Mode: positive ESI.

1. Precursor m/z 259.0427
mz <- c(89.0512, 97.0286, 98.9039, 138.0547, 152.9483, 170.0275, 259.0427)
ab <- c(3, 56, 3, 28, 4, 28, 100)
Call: Ion C8H12NaO8+, likely [M+Na]+ of C8H12O8; structure open. This ion alone may not settle the call. Retention time: 0.6 min.
Peak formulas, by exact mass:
97.0286: C5H5O2+
259.0427: C8H12NaO8+ precursor

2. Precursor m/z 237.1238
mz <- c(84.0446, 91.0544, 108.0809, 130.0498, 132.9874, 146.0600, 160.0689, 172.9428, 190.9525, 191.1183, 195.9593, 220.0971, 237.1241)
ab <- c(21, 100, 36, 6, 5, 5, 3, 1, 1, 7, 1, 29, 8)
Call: Ion C12H17N2O3+, likely [M+H]+ of C12H16N2O3; structure open. Retention time: 1.1 min.
Peak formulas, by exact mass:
84.0446: C4H6NO+
91.0544: C7H7+
108.0809: C7H10N+
130.0498: C5H8NO3+
146.0600: C9H8NO+ (C3H9NO2 lost)
191.1183: C11H15N2O+ (CH2O2 lost)
220.0971: C12H14NO3+ (NH3 lost)
237.1241: C12H17N2O3+ precursor
Candidates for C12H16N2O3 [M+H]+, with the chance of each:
2-amino-5-(benzylamino)-5-oxopentanoic acid, NC(CCC(=O)NCc1ccccc1)C(=O)O (in silico) (0.22)
none of these (0.78)

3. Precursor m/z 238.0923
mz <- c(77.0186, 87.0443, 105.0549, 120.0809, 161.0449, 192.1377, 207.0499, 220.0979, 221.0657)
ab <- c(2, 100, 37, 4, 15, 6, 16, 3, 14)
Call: Ion formula C8H16NO7+; adduct and structure open. Likely class: Carboxylic acids and derivatives. Retention time: 1.4 min.
Peak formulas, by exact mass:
87.0443: C4H7O2+
105.0549: C4H9O3+
161.0449: C6H9O5+ (C2H7NO2 lost)
207.0499: C7H11O7+ (CH5N lost)
221.0657: C8H13O7+ (NH3 lost)

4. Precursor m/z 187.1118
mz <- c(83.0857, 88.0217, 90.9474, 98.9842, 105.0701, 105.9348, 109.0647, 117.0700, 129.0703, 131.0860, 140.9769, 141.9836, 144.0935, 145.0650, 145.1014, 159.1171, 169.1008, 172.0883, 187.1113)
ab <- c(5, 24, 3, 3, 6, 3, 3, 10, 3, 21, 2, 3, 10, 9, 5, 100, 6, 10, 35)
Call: Ion formula C13H15O+; adduct and structure open. Retention time: 1.5 min.
Peak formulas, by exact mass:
83.0857: C6H11+
105.0701: C8H9+ (C5H6O lost)
117.0700: C9H9+ (C4H6O lost)
131.0860: C10H11+ (C3H4O lost)
144.0935: C11H12+•
145.0650: C10H9O+ (C3H6 lost)
145.1014: C11H13+ (C2H2O lost)
159.1171: C12H15+ (CO lost)
169.1008: C13H13+ (H2O lost)
172.0883: C12H12O+•
187.1113: C13H15O+ precursor

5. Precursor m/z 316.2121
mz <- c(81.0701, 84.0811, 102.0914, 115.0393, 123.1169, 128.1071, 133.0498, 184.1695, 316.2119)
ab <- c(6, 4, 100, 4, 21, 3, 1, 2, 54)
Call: Ion C16H30NO5+, likely [M+H]+ of C16H29NO5; structure open. Retention time: 1.7 min.
Peak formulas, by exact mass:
81.0701: C6H9+
84.0811: C5H10N+
102.0914: C5H12NO+
123.1169: C9H15+
316.2119: C16H30NO5+ precursor
Candidates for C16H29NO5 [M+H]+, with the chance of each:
COC(=O)CCC(=O)OCCN1C(C)(C)CC(O)CC1(C)C (0.11)
CC1(C)CC(OC(=O)CCCC(=O)O)CC(C)(C)N1CCO (in silico) (0.03)
COC(=O)CCC(=O)OC1CC(C)(C)N(CCO)C(C)(C)C1 (in silico) (0.03)
none of these (0.83)

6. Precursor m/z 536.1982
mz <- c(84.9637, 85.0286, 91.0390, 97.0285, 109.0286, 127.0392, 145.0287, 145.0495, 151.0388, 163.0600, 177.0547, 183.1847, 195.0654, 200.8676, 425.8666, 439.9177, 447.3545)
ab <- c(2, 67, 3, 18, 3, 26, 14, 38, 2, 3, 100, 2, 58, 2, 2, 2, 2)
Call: Ion C22H34NO14+, likely [M+NH4]+ of C22H30O14; structure open. Likely class: Organooxygen compounds. Retention time: 1.8 min.
Peak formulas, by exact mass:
85.0286: C4H5O2+
97.0285: C5H5O2+
127.0392: C6H7O3+
145.0287: C9H5O2+
145.0495: C6H9O4+
177.0547: C10H9O3+
195.0654: C10H11O4+
Candidates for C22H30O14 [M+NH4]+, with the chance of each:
COc1cc(C=CC(=O)O)ccc1OC1OC(COC2OC(CO)C(O)C(O)C2O)C(O)C(O)C1O (in silico) (0.07)
COc1cc(C=CC(=O)O)ccc1OC1OC(CO)C(OC2OC(CO)C(O)C(O)C2O)C(O)C1O (0.04)
COc1cc(C=CC(=O)O)ccc1OC1OC(CO)C(O)C(O)C1OC1OC(CO)C(O)C(O)C1O (in silico) (0.03)
none of these (0.86)

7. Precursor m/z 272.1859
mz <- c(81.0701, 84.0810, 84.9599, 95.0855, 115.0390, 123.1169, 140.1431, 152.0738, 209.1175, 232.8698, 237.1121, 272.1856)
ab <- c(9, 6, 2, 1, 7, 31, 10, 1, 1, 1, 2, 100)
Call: Ion formula C14H26NO4+; adduct and structure open. Retention time: 1.9 min.
Peak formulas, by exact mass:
81.0701: C6H9+
84.0810: C5H10N+
95.0855: C7H11+
115.0390: C5H7O3+
123.1169: C9H15+
140.1431: C9H18N+
209.1175: C12H17O3+ (C2H9NO lost)
272.1856: C14H26NO4+ precursor

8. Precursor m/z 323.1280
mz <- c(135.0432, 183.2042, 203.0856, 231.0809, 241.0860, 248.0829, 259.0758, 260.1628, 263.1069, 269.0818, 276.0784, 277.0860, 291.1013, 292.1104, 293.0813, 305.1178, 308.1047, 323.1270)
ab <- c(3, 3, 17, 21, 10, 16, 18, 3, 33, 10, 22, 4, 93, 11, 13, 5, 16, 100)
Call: Ion formula C20H19O4+; adduct and structure open. Retention time: 1.9 min.
Peak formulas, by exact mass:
203.0856: C16H11+
231.0809: C17H11O+ (C3H8O3 lost)
241.0860: C15H13O3+ (C5H6O lost)
248.0829: C17H12O2+•
259.0758: C18H11O2+ (C2H8O2 lost)
263.1069: C18H15O2+ (C2H4O2 lost)
269.0818: C16H13O4+ (C4H6 lost)
276.0784: C18H12O3+•
277.0860: C18H13O3+ (C2H6O lost)
291.1013: C19H15O3+ (CH4O lost)
292.1104: C19H16O3+•
293.0813: C18H13O4+ (C2H6 lost)
305.1178: C20H17O3+ (H2O lost)
308.1047: C19H16O4+•
323.1270: C20H19O4+ precursor

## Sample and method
Source: Cucumis melo (melon)
Mass spectrometer: Q Exactive
Study design: Melon leaves were inoculated with Pseudomonas chlororaphis, Bacbacillus subtilis, a triple mutant, or combinations, to see how bacterization changes the leaf metabolome. Untreated leaves serve as controls, sampled 5 days after treatment.
This injection: time: 5 days; material: leaves; treatment: co-inoculation Pseudomonas chlororaphis 1606 + Bacillus subtilis triple mutant
Study: bacterized leaves
MassIVE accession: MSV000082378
